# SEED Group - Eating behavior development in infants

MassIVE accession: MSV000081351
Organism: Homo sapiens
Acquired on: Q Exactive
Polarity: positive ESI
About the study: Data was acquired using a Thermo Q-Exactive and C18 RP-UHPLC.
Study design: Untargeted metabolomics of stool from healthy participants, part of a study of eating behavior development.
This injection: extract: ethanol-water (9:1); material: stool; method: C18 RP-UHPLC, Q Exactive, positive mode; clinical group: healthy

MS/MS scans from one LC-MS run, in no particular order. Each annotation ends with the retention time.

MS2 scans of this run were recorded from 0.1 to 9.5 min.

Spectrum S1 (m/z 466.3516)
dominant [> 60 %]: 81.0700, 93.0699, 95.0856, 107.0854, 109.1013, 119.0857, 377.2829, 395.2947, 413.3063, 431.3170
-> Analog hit: a known compound | CCC1C(O)C2C(CC(O)C3(C)C(C(C)CC(C)C(=O)O)CCC23)C2(C)CCC(O)CC12 | [M+NH4]+ | delta -2.0157 | -H2. 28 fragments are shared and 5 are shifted. Formula C27H44O5, [M+NH4]+. Treat the relationship as a lead only. Retention time: 5.0 min.
Annotated peaks: 413.3063 C27H41O3+ (2 H2O + NH3 lost) | 395.2947 C27H39O2+ (H9NO3 lost) | 119.0857 C9H11+ | 109.1013 C8H13+ | 107.0854 C8H11+ | 95.0856 C7H11+ | 93.0699 C7H9+ | 81.0700 C6H9+

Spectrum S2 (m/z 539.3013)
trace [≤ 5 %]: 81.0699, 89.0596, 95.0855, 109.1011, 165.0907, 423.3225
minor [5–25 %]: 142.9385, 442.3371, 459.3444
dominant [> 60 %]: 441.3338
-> Ion C27H48NaO7S+, likely [M+Na]+ of C27H48O7S; structure open. Retention time: 4.8 min.
Annotated peaks: 459.3444 C27H48NaO4+ (SO3 lost) | 441.3338 C27H46NaO3+ (H2O4S lost)

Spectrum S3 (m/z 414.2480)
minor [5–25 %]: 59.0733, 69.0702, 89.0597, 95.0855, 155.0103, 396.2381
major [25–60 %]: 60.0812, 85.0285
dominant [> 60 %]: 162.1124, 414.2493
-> Ion C21H36NO7+, likely [M+H]+ of C21H35NO7; structure open. Retention time: 4.9 min.
Annotated peaks: 414.2493 C21H36NO7+ precursor | 396.2381 C21H34NO6+ (H2O lost) | 162.1124 C7H16NO3+ | 95.0855 C7H11+ | 89.0597 C4H9O2+ | 85.0285 C4H5O2+ | 69.0702 C5H9+ | 60.0812 C3H10N+

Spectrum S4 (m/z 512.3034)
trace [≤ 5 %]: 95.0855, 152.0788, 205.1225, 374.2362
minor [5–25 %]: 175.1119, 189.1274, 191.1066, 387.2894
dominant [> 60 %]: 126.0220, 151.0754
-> Ion C27H46NO6S+, likely [M+H]+ of C27H45NO6S; structure open. Retention time: 5.4 min.
Chance of each structure for C27H45NO6S [M+H]+: Cc1c(O)cc2c(c1C)OC(C)(CCCC(C)CCCC(C)CCC(=O)NCCS(=O)(=O)O)CC2 (in silico) 0.17 | other 0.83
Annotated peaks: 387.2894 C25H39O3+ | 374.2362 C19H36NO4S+ | 191.1066 C12H15O2+ | 189.1274 C13H17O+ | 175.1119 C12H15O+ | 151.0754 C9H11O2+ | 126.0220 C2H8NO3S+ | 95.0855 C7H11+

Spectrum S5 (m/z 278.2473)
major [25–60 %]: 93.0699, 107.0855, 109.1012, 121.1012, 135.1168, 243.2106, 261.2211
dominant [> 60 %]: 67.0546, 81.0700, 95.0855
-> Ion formula C18H32NO+; adduct and structure open. Retention time: 5.7 min.
Annotated peaks: 261.2211 C18H29O+ (NH3 lost) | 243.2106 C18H27+ (H2O + NH3 lost) | 135.1168 C10H15+ | 121.1012 C9H13+ | 109.1012 C8H13+ | 107.0855 C8H11+ | 95.0855 C7H11+ | 93.0699 C7H9+ | 81.0700 C6H9+ | 67.0546 C5H7+

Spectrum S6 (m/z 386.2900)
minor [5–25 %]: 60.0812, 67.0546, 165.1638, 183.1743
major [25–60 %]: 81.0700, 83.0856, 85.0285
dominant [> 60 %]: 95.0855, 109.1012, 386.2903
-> Ion formula C21H40NO5+; adduct and structure open. Retention time: 5.7 min.
Annotated peaks: 386.2903 C21H40NO5+ precursor | 183.1743 C12H23O+ | 165.1638 C12H21+ | 109.1012 C8H13+ | 95.0855 C7H11+ | 85.0285 C4H5O2+ | 83.0856 C6H11+ | 81.0700 C6H9+ | 67.0546 C5H7+ | 60.0812 C3H10N+

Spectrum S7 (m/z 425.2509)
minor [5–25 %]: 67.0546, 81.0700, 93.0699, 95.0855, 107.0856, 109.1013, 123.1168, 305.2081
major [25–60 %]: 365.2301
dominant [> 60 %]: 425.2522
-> Ion C21H38NaO7+, likely [M+Na]+ of C21H38O7; structure open. Retention time: 5.8 min.
Annotated peaks: 425.2522 C21H38NaO7+ precursor | 365.2301 C19H34NaO5+ (C2H4O2 lost) | 305.2081 C17H30NaO3+ | 123.1168 C9H15+ | 109.1013 C8H13+ | 107.0856 C8H11+ | 95.0855 C7H11+ | 93.0699 C7H9+ | 81.0700 C6H9+ | 67.0546 C5H7+

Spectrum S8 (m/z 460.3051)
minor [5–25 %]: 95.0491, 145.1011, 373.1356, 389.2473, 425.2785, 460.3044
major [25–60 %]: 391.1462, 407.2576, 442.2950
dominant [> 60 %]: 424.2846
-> Ion formula C27H42NO5+; adduct and structure open. Retention time: 5.0 min.
Annotated peaks: 460.3044 C27H42NO5+ precursor | 442.2950 C27H40NO4+ (H2O lost) | 424.2846 C27H38NO3+ (2 H2O lost) | 407.2576 C27H35O3+ (2 H2O + NH3 lost) | 389.2473 C27H33O2+ (H9NO3 lost) | 145.1011 C11H13+ | 95.0491 C6H7O+

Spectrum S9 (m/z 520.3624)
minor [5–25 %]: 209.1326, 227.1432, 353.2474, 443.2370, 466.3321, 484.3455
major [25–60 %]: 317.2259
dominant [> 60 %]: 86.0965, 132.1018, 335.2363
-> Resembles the [M+H]+ spectrum of Ile/Leu-gMCA (CCC(C)C(NC(=O)CCC(C)C1CCC2C3C(O)C(O)C4CC(O)CCC4(C)C3CCC12C)C(=O)O, m/z 522.3789); the precursor differs by -H2. (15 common, 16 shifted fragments) So [M+H]+ of C30H49NO6. The scaffold is a hypothesis. Retention time: 4.9 min.
Annotated peaks: 466.3321 C30H44NO3+ (3 H2O lost) | 227.1432 C16H19O+ | 209.1326 C16H17+ | 132.1018 C6H14NO2+ | 86.0965 C5H12N+

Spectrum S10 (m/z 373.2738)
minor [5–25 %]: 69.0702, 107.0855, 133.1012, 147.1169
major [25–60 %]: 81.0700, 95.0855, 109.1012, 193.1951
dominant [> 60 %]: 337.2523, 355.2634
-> Ion formula C24H37O3+; adduct and structure open. Retention time: 5.7 min.
Annotated peaks: 355.2634 C24H35O2+ (H2O lost) | 337.2523 C24H33O+ (2 H2O lost) | 193.1951 C14H25+ | 147.1169 C11H15+ | 109.1012 C8H13+ | 107.0855 C8H11+ | 95.0855 C7H11+ | 81.0700 C6H9+ | 69.0702 C5H9+

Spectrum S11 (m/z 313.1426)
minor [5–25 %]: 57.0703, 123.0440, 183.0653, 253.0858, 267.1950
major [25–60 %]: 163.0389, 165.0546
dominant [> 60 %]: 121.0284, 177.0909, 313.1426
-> Ion formula C19H21O4+; adduct and structure open. Retention time: 5.3 min.
Annotated peaks: 313.1426 C19H21O4+ precursor | 253.0858 C16H13O3+ (C3H8O lost) | 183.0653 C9H11O4+ | 177.0909 C11H13O2+ | 165.0546 C9H9O3+ | 163.0389 C9H7O3+ | 123.0440 C7H7O2+ | 121.0284 C7H5O2+ | 57.0703 C4H9+

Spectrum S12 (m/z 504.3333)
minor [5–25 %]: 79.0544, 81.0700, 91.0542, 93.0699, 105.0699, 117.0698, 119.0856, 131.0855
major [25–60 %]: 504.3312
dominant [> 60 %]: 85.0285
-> Ion formula C29H46NO6+; adduct and structure open. Retention time: 5.2 min.
Annotated peaks: 504.3312 C29H46NO6+ precursor | 131.0855 C10H11+ | 119.0856 C9H11+ | 117.0698 C9H9+ | 105.0699 C8H9+ | 93.0699 C7H9+ | 91.0542 C7H7+ | 85.0285 C4H5O2+ | 81.0700 C6H9+ | 79.0544 C6H7+

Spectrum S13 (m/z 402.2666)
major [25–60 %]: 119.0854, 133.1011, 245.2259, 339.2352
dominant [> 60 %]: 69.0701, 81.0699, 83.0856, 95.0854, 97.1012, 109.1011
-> Ion C21H40NO4S+, likely [M+H]+ of C21H39NO4S; structure open. Retention time: 6.2 min.
Chance of each structure for C21H39NO4S [M+H]+: 4-(2-amino-2-carboxyethyl)sulfanyloctadec-5-enoic acid, CCCCCCCCCCCCC=CC(CCC(=O)O)SCC(N)C(=O)O 0.34 | CCCCCCCCC=CCCCCCC(CC(=O)O)SCC(N)C(=O)O (in silico) 0.04 | other 0.62
Annotated peaks: 339.2352 C20H35O2S+ (CH5NO2 lost) | 245.2259 C18H29+ | 119.0854 C9H11+ | 109.1011 C8H13+ | 97.1012 C7H13+ | 95.0854 C7H11+ | 83.0856 C6H11+ | 81.0699 C6H9+ | 69.0701 C5H9+

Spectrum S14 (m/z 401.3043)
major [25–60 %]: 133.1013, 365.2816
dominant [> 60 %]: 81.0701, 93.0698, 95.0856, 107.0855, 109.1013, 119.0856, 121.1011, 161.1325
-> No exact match. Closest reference: ChenoDeoxyCholic acid, CC(CCC(=O)O)C1CCC2C3C(O)CC4CC(O)CCC4(C)C3CCC12C ([M+H-H2O]+ 375.2894), shifted by +26.0157 (+C2H2). (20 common, 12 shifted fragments) That gives C26H41O3+. The scaffold is a hypothesis. Retention time: 5.4 min.
Annotated peaks: 161.1325 C12H17+ | 121.1011 C9H13+ | 119.0856 C9H11+ | 109.1013 C8H13+ | 107.0855 C8H11+ | 95.0856 C7H11+ | 93.0698 C7H9+ | 81.0701 C6H9+

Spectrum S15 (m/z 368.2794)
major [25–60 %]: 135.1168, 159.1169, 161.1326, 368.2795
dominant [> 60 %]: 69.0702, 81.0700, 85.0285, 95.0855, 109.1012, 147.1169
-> Ion formula C21H38NO4+; adduct and structure open. Retention time: 5.6 min.
Annotated peaks: 368.2795 C21H38NO4+ precursor | 161.1326 C12H17+ | 159.1169 C12H15+ | 147.1169 C11H15+ | 135.1168 C10H15+ | 109.1012 C8H13+ | 95.0855 C7H11+ | 85.0285 C4H5O2+ | 81.0700 C6H9+ | 69.0702 C5H9+

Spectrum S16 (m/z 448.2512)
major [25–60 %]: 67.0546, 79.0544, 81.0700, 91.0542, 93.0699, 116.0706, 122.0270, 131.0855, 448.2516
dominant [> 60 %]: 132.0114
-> Ion C25H38NO4S+; neutral C25H37NO4S, RDBE 8; structure open. Retention time: 5.9 min.
Annotated peaks: 448.2516 C25H38NO4S+ precursor | 132.0114 C4H6NO2S+ | 131.0855 C10H11+ | 122.0270 C3H8NO2S+ | 116.0706 C5H10NO2+ | 93.0699 C7H9+ | 91.0542 C7H7+ | 81.0700 C6H9+ | 79.0544 C6H7+ | 67.0546 C5H7+

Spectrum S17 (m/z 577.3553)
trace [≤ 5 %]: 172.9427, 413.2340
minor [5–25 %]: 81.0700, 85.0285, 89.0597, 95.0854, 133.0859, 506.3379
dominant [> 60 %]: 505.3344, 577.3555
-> Ion C27H54NaO11+, likely [M+Na]+ of C27H54O11; structure open. Another ion of the same compound would help confirm this. Retention time: 4.9 min.
Annotated peaks: 577.3555 C27H54NaO11+ precursor | 505.3344 C24H50NaO9+ (C3H4O2 lost) | 95.0854 C7H11+ | 89.0597 C4H9O2+ | 85.0285 C4H5O2+ | 81.0700 C6H9+

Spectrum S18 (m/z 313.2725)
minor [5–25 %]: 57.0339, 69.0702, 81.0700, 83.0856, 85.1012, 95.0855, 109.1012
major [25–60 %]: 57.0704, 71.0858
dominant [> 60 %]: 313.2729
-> Ion formula C19H37O3+; adduct and structure open. Retention time: 5.8 min.
Annotated peaks: 313.2729 C19H37O3+ precursor | 109.1012 C8H13+ | 95.0855 C7H11+ | 85.1012 C6H13+ | 83.0856 C6H11+ | 81.0700 C6H9+ | 71.0858 C5H11+ | 69.0702 C5H9+ | 57.0704 C4H9+ | 57.0339 C3H5O+

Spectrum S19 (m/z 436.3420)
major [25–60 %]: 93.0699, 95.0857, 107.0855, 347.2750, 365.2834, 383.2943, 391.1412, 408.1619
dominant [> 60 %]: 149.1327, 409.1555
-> Ion formula C26H46NO4+; adduct and structure open. Retention time: 5.4 min.
Chance of each structure: Maxacalcitol, C=C1C(=CC=C2CCCC3(C)C2CCC3C(C)OCCC(C)(C)O)CC(O)CC1O as [M+NH4]+ 0.26 | N-(3,12-Dihydroxycholan-24-yl)glycine, CC(CCCNCC(=O)O)C1CCC2C3CCC4CC(O)CCC4(C)C3CC(O)C12C as [M+H]+ 0.04 | other 0.70
Annotated peaks: 383.2943 C26H39O2+ (2 H2O + NH3 lost) | 365.2834 C26H37O+ (H9NO3 lost) | 149.1327 C11H17+ | 107.0855 C8H11+ | 95.0857 C7H11+ | 93.0699 C7H9+

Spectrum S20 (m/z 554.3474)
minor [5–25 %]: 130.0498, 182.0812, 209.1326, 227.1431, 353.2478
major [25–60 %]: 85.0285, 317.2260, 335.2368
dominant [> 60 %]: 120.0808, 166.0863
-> Ion C33H48NO6+, likely [M+H]+ of C33H47NO6; structure open. Class: Steroids and steroid derivatives. Retention time: 5.0 min.
Chance of each structure for C33H47NO6 [M+H]+: CC(CCC(=O)NC(Cc1ccccc1)C(=O)O)C1CCC2C3C(=O)CC4CC(O)CCC4(C)C3CC(O)C12C (in silico) 0.13 | other 0.87
Annotated peaks: 353.2478 C24H33O2+ | 335.2368 C24H31O+ | 317.2260 C24H29+ | 227.1431 C16H19O+ | 209.1326 C16H17+ | 182.0812 C9H12NO3+ | 166.0863 C9H12NO2+ | 130.0498 C5H8NO3+ | 120.0808 C8H10N+ | 85.0285 C4H5O2+

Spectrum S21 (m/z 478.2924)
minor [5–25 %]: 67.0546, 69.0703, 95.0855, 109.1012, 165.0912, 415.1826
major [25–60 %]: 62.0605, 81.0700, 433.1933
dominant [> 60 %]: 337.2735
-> LPE 18:2, C23H44NO7P, [M+H]+; lysophosphatidylethanolamine by its class-specific fragments. Retention time: 5.9 min.
Annotated peaks: 337.2735 C21H37O3+ | 165.0912 C10H13O2+ | 109.1012 C8H13+ | 95.0855 C7H11+ | 81.0700 C6H9+ | 69.0703 C5H9+ | 67.0546 C5H7+ | 62.0605 C2H8NO+

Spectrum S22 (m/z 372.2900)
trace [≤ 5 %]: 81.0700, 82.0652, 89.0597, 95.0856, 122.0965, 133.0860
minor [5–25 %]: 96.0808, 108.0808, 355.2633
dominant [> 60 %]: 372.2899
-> Ion C24H38NO2+, likely [M+H]+ of C24H37NO2; structure open. Retention time: 5.0 min.
Annotated peaks: 372.2899 C24H38NO2+ precursor | 355.2633 C24H35O2+ (NH3 lost) | 122.0965 C8H12N+ | 108.0808 C7H10N+ | 96.0808 C6H10N+ | 95.0856 C7H11+ | 82.0652 C5H8N+ | 81.0700 C6H9+

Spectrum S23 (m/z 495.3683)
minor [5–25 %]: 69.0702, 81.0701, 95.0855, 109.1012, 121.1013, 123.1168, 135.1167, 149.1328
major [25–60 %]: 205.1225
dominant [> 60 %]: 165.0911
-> Ion C29H51O6+, likely [M+H]+ of C29H50O6; structure open. Retention time: 5.2 min.
Annotated peaks: 205.1225 C13H17O2+ | 165.0911 C10H13O2+ | 149.1328 C11H17+ | 135.1167 C10H15+ | 123.1168 C9H15+ | 121.1013 C9H13+ | 109.1012 C8H13+ | 95.0855 C7H11+ | 81.0701 C6H9+ | 69.0702 C5H9+
